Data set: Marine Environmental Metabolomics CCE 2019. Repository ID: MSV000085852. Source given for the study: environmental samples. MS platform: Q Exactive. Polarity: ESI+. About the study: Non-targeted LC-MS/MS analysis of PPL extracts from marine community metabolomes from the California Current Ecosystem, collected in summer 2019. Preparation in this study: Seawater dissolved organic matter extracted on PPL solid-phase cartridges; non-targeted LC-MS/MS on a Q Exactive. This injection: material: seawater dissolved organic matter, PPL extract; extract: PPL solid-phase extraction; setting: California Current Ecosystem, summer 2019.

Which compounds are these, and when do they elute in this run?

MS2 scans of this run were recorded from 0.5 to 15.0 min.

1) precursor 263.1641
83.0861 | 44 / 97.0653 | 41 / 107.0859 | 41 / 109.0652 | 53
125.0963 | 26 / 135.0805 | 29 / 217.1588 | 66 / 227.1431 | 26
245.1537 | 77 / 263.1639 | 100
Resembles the [M+H]+ spectrum of Rupestonic acid (C=C(C(=O)O)C1CCC(C)C2CC(=O)C(C)=C2C1, m/z 249.1485); the precursor differs by +CH2. So [M+H]+ of C16H22O3. The link is tentative. It comes off at 9.3 min.
Assigned peaks: m/z 97.0653 C6H9O+ | m/z 107.0859 C8H11+ | m/z 109.0652 C7H9O+ | m/z 125.0963 C8H13O+ | m/z 135.0805 C9H11O+ | m/z 217.1588 C15H21O+ (CH2O2 lost) | m/z 227.1431 C16H19O+ (2 H2O lost) | m/z 245.1537 C16H21O2+ (H2O lost) | m/z 263.1639 C16H23O3+ (precursor)

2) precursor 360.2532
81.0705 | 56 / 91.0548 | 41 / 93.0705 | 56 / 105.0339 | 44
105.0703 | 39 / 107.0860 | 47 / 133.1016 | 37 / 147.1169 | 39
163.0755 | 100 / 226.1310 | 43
Composition C22H34NO3+; not identified further. It comes off at 10.5 min.
Assigned peaks: m/z 81.0705 C6H9+ | m/z 91.0548 C7H7+ | m/z 93.0705 C7H9+ | m/z 105.0339 C7H5O+ | m/z 105.0703 C8H9+ | m/z 107.0860 C8H11+ | m/z 147.1169 C11H15+ | m/z 163.0755 C10H11O2+

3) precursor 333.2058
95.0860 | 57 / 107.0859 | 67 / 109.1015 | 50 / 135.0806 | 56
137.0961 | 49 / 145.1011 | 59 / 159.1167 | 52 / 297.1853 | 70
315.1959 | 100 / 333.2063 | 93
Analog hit: a known compound | CC1CCC2(CO)C(C(=O)O)=CCCC2C1(C)CCC(CO)CCO | [M+H-2H2O]+ | delta +13.9793 | +O -H2. Ion formula C20H29O4+. The scaffold is a hypothesis. It comes off at 8.8 min.
Assigned peaks: m/z 95.0860 C7H11+ | m/z 107.0859 C8H11+ | m/z 109.1015 C8H13+ | m/z 135.0806 C9H11O+ | m/z 137.0961 C9H13O+ | m/z 159.1167 C12H15+ | m/z 297.1853 C20H25O2+ (2 H2O lost) | m/z 315.1959 C20H27O3+ (H2O lost) | m/z 333.2063 C20H29O4+ (precursor)

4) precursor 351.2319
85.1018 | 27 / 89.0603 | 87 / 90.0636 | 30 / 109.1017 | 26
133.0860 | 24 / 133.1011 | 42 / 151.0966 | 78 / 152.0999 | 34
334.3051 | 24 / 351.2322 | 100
Composition C24H31O2+; not identified further. This ion alone may not settle the call. It comes off at 11.0 min.
Assigned peaks: m/z 85.1018 C6H13+ | m/z 109.1017 C8H13+ | m/z 351.2322 C24H31O2+ (precursor)

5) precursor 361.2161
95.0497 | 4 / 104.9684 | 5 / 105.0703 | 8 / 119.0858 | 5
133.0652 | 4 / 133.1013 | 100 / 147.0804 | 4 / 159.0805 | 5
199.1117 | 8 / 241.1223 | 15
Best ion formula, uncertain: C25H29O2+. This ion alone may not settle the call. It comes off at 10.6 min.
Assigned peaks: m/z 95.0497 C6H7O+ | m/z 105.0703 C8H9+ | m/z 119.0858 C9H11+ | m/z 133.0652 C9H9O+ | m/z 147.0804 C10H11O+ | m/z 159.0805 C11H11O+ | m/z 199.1117 C14H15O+ | m/z 241.1223 C16H17O2+

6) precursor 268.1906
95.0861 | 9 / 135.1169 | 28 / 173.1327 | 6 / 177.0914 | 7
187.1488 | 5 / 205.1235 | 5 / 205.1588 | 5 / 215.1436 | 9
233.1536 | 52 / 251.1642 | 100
C15H26NO3+; most likely C15H22O3 as [M+NH4]+. No structure assigned. It comes off at 8.5 min.
Assigned peaks: m/z 95.0861 C7H11+ | m/z 135.1169 C10H15+ | m/z 173.1327 C13H17+ (C2H9NO3 lost) | m/z 187.1488 C14H19+ (CH7NO3 lost) | m/z 205.1235 C13H17O2+ (C2H9NO lost) | m/z 205.1588 C14H21O+ (CH5NO2 lost) | m/z 215.1436 C15H19O+ (2 H2O + NH3 lost) | m/z 233.1536 C15H21O2+ (H2O + NH3 lost) | m/z 251.1642 C15H23O3+ (NH3 lost)

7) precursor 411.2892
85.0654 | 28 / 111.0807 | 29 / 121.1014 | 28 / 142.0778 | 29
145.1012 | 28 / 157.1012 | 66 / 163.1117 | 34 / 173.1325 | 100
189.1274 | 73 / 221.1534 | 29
Composition C27H39O3+; not identified further. It comes off at 11.2 min.
Assigned peaks: m/z 85.0654 C5H9O+ | m/z 111.0807 C7H11O+ | m/z 142.0778 C11H10+• | m/z 163.1117 C11H15O+ | m/z 173.1325 C13H17+ | m/z 189.1274 C13H17O+ | m/z 221.1534 C14H21O2+

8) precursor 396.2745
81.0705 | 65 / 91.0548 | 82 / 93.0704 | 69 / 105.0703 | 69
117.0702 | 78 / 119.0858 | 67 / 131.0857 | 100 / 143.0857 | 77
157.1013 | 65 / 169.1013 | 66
Composition C22H38NO5+; not identified further. It comes off at 8.4 min.
Assigned peaks: m/z 81.0705 C6H9+ | m/z 91.0548 C7H7+ | m/z 93.0704 C7H9+ | m/z 105.0703 C8H9+ | m/z 117.0702 C9H9+ | m/z 119.0858 C9H11+ | m/z 131.0857 C10H11+ | m/z 143.0857 C11H11+ | m/z 169.1013 C13H13+

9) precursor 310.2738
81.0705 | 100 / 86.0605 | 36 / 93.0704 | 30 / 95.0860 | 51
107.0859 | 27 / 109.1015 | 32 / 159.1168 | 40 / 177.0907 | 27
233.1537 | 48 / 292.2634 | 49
Composition C19H36NO2+; not identified further. It comes off at 9.6 min.
Assigned peaks: m/z 81.0705 C6H9+ | m/z 86.0605 C4H8NO+ | m/z 93.0704 C7H9+ | m/z 95.0860 C7H11+ | m/z 107.0859 C8H11+ | m/z 109.1015 C8H13+ | m/z 159.1168 C12H15+ | m/z 292.2634 C19H34NO+ (H2O lost)

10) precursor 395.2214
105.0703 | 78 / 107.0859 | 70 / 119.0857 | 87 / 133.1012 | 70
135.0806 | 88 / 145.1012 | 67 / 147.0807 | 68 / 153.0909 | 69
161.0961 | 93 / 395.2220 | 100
Composition C25H31O4+; not identified further. It comes off at 9.5 min.
Assigned peaks: m/z 105.0703 C8H9+ | m/z 107.0859 C8H11+ | m/z 119.0857 C9H11+ | m/z 135.0806 C9H11O+ | m/z 147.0807 C10H11O+ | m/z 153.0909 C9H13O2+ | m/z 161.0961 C11H13O+ | m/z 395.2220 C25H31O4+ (precursor)

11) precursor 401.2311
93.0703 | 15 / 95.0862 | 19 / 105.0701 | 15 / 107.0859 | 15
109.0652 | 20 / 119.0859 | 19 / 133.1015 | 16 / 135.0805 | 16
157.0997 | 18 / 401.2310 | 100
Composition C24H33O5+; not identified further. It comes off at 9.0 min.
Assigned peaks: m/z 93.0703 C7H9+ | m/z 95.0862 C7H11+ | m/z 105.0701 C8H9+ | m/z 107.0859 C8H11+ | m/z 109.0652 C7H9O+ | m/z 119.0859 C9H11+ | m/z 135.0805 C9H11O+ | m/z 401.2310 C24H33O5+ (precursor)

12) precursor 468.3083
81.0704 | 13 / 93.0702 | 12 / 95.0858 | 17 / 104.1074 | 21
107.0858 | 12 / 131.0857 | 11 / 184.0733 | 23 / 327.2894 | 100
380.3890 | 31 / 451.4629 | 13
Composition C22H47NO7P+; not identified further. It comes off at 10.4 min.
Assigned peaks: m/z 81.0704 C6H9+ | m/z 93.0702 C7H9+ | m/z 95.0858 C7H11+ | m/z 104.1074 C5H14NO+ | m/z 107.0858 C8H11+ | m/z 131.0857 C10H11+ | m/z 184.0733 C5H15NO4P+ | m/z 327.2894 C20H39O3+

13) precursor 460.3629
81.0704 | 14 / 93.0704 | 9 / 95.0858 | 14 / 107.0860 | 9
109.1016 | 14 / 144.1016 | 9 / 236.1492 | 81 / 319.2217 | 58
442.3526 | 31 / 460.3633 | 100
lyso-DGTS or lyso-DGTA betaine lipid; LDGTS 15:0; C25H49NO6; [M+H]+. It comes off at 10.2 min.
Assigned peaks: m/z 81.0704 C6H9+ | m/z 93.0704 C7H9+ | m/z 95.0858 C7H11+ | m/z 107.0860 C8H11+ | m/z 109.1016 C8H13+ | m/z 144.1016 C7H14NO2+ | m/z 236.1492 C10H22NO5+ | m/z 442.3526 C25H48NO5+ (H2O lost) | m/z 460.3633 C25H50NO6+ (precursor)

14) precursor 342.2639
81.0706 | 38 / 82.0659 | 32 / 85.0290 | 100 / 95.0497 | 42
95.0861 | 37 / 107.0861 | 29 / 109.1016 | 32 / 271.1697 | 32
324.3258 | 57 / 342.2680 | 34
Composition C19H36NO4+; not identified further. It comes off at 9.0 min.
Assigned peaks: m/z 81.0706 C6H9+ | m/z 82.0659 C5H8N+ | m/z 85.0290 C4H5O2+ | m/z 95.0497 C6H7O+ | m/z 95.0861 C7H11+ | m/z 107.0861 C8H11+ | m/z 109.1016 C8H13+ | m/z 342.2680 C19H36NO4+ (precursor)

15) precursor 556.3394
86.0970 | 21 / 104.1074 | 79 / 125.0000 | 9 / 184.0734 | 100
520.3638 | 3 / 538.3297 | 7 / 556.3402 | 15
Level 3: LPC 21:5 | C29H50NO7P | [M+H]+. It comes off at 9.9 min.
Assigned peaks: m/z 86.0970 C5H12N+ | m/z 104.1074 C5H14NO+ | m/z 125.0000 C2H6O4P+ | m/z 184.0734 C5H15NO4P+ | m/z 538.3297 C29H49NO6P+ (H2O lost) | m/z 556.3402 C29H51NO7P+ (precursor)

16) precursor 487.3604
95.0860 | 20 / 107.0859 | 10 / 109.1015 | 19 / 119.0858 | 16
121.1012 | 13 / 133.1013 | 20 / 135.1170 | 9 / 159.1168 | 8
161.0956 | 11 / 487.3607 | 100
C25H52NaO7+; most likely C25H52O7 as [M+Na]+. No structure assigned. This ion alone may not settle the call. It comes off at 11.1 min.
Assigned peaks: m/z 95.0860 C7H11+ | m/z 107.0859 C8H11+ | m/z 109.1015 C8H13+ | m/z 119.0858 C9H11+ | m/z 135.1170 C10H15+ | m/z 159.1168 C12H15+ | m/z 161.0956 C11H13O+ | m/z 487.3607 C25H52NaO7+ (precursor)

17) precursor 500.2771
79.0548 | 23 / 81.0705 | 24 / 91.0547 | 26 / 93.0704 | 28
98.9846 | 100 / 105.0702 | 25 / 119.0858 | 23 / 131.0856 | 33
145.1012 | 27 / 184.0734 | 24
Composition C25H43NO7P+; not identified further. It comes off at 10.4 min.
Assigned peaks: m/z 79.0548 C6H7+ | m/z 81.0705 C6H9+ | m/z 91.0547 C7H7+ | m/z 93.0704 C7H9+ | m/z 98.9846 H4O4P+ | m/z 105.0702 C8H9+ | m/z 119.0858 C9H11+ | m/z 131.0856 C10H11+ | m/z 184.0734 C5H15NO4P+

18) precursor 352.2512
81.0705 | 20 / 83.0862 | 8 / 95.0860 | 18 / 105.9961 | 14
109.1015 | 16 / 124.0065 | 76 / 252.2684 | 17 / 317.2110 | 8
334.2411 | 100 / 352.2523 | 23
C17H38NO4S+; most likely C17H37NO4S as [M+H]+. No structure assigned. It comes off at 9.8 min.
Assigned peaks: m/z 81.0705 C6H9+ | m/z 83.0862 C6H11+ | m/z 95.0860 C7H11+ | m/z 105.9961 C2H4NO2S+ | m/z 109.1015 C8H13+ | m/z 124.0065 C2H6NO3S+ | m/z 252.2684 C17H34N+ (H4O4S lost) | m/z 334.2411 C17H36NO3S+ (H2O lost) | m/z 352.2523 C17H38NO4S+ (precursor)
Possible structures for C17H37NO4S [M+H]+ (probability): Capnine, CC(C)CCCCCCCCCCCC(O)C(N)CS(=O)(=O)O 0.30 | CCCCCCCCCCCCCCC(O)C(N)CS(=O)(=O)O (in silico) 0.08 | other 0.62

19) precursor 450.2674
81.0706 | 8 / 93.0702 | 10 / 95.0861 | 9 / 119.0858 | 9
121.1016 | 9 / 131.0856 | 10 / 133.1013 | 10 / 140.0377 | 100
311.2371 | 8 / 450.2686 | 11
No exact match. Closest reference: FA 22:6 amide of taurine ([M+H]+ 436.2516), shifted by +14.0157 (+CH2). So [M+H]+ of C25H39NO4S. Treat the relationship as a lead only. It comes off at 10.7 min.
Assigned peaks: m/z 93.0702 C7H9+ | m/z 95.0861 C7H11+ | m/z 119.0858 C9H11+ | m/z 131.0856 C10H11+ | m/z 140.0377 C3H10NO3S+ | m/z 311.2371 C22H31O+ | m/z 450.2686 C25H40NO4S+ (precursor)

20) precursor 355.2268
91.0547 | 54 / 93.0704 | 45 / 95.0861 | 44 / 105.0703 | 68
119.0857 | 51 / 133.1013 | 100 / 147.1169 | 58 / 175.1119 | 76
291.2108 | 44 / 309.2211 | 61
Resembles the [M+H]+ spectrum of Exemestane (C=C1CC2C(CCC3(C)C(=O)CCC23)C2(C)C=CC(=O)C=C12, m/z 297.1849); the precursor differs by +C3H6O. Ion C23H31O3+, neutral C23H30O3. The scaffold is a hypothesis. It comes off at 10.7 min.
Assigned peaks: m/z 91.0547 C7H7+ | m/z 93.0704 C7H9+ | m/z 95.0861 C7H11+ | m/z 105.0703 C8H9+ | m/z 119.0857 C9H11+ | m/z 147.1169 C11H15+ | m/z 175.1119 C12H15O+

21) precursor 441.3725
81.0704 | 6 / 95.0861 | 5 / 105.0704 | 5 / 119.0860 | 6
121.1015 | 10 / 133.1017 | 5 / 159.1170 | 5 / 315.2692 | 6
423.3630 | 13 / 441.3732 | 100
Composition C30H49O2+; not identified further. It comes off at 12.2 min.
Assigned peaks: m/z 81.0704 C6H9+ | m/z 95.0861 C7H11+ | m/z 105.0704 C8H9+ | m/z 119.0860 C9H11+ | m/z 159.1170 C12H15+ | m/z 315.2692 C22H35O+ | m/z 423.3630 C30H47O+ (H2O lost) | m/z 441.3732 C30H49O2+ (precursor)
Possible structures for C30H48O2 [M+H]+ (probability): Theonellasterol C, C=C1C(O)CCC2(C)C3=C(CCC12)C1C(=O)CC(C(C)CCC(CC)C(C)C)C1(C)CC3 0.10 | other 0.90

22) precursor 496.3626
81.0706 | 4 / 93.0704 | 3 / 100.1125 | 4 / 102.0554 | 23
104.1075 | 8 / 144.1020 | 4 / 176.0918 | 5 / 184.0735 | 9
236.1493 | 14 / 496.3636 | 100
Fragments are those of a lyso-DGTS or lyso-DGTA betaine lipid. Mass fits LDGTS 18:3, C28H49NO6, as [M+H]+. It comes off at 9.9 min.
Assigned peaks: m/z 81.0706 C6H9+ | m/z 93.0704 C7H9+ | m/z 100.1125 C6H14N+ | m/z 102.0554 C4H8NO2+ | m/z 144.1020 C7H14NO2+ | m/z 176.0918 C7H14NO4+ | m/z 236.1493 C10H22NO5+ | m/z 496.3636 C28H50NO6+ (precursor)

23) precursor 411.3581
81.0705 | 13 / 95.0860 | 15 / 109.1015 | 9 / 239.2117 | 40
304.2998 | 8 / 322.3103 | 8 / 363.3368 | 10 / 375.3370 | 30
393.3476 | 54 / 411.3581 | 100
Composition C24H47N2O3+; not identified further. It comes off at 8.7 min.
Assigned peaks: m/z 81.0705 C6H9+ | m/z 95.0860 C7H11+ | m/z 109.1015 C8H13+ | m/z 239.2117 C14H27N2O+ | m/z 304.2998 C21H38N+ | m/z 322.3103 C21H40NO+ (C3H7NO2 lost) | m/z 375.3370 C24H43N2O+ (2 H2O lost) | m/z 393.3476 C24H45N2O2+ (H2O lost) | m/z 411.3581 C24H47N2O3+ (precursor)

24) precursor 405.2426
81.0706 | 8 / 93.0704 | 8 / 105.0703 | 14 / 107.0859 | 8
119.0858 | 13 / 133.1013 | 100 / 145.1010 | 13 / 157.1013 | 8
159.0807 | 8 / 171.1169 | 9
Best formula C27H32O3 as [M+H]+; not identified further. It comes off at 10.6 min.
Assigned peaks: m/z 81.0706 C6H9+ | m/z 93.0704 C7H9+ | m/z 105.0703 C8H9+ | m/z 107.0859 C8H11+ | m/z 119.0858 C9H11+ | m/z 159.0807 C11H11O+ | m/z 171.1169 C13H15+

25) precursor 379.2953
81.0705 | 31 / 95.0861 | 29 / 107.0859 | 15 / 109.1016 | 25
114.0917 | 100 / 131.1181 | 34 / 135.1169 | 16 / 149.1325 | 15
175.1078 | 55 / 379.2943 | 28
C22H39N2O3+; most likely C22H38N2O3 as [M+H]+. No structure assigned. It comes off at 8.6 min.
Assigned peaks: m/z 81.0705 C6H9+ | m/z 95.0861 C7H11+ | m/z 107.0859 C8H11+ | m/z 109.1016 C8H13+ | m/z 114.0917 C6H12NO+ | m/z 131.1181 C6H15N2O+ | m/z 135.1169 C10H15+ | m/z 149.1325 C11H17+ | m/z 175.1078 C7H15N2O3+ | m/z 379.2943 C22H39N2O3+ (precursor)

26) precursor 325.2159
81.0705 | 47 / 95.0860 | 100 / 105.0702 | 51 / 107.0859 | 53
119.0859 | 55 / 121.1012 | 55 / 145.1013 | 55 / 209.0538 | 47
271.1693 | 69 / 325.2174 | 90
Composition C22H29O2+; not identified further. It comes off at 9.0 min.
Assigned peaks: m/z 81.0705 C6H9+ | m/z 95.0860 C7H11+ | m/z 105.0702 C8H9+ | m/z 107.0859 C8H11+ | m/z 119.0859 C9H11+ | m/z 271.1693 C18H23O2+ (C4H6 lost) | m/z 325.2174 C22H29O2+ (precursor)
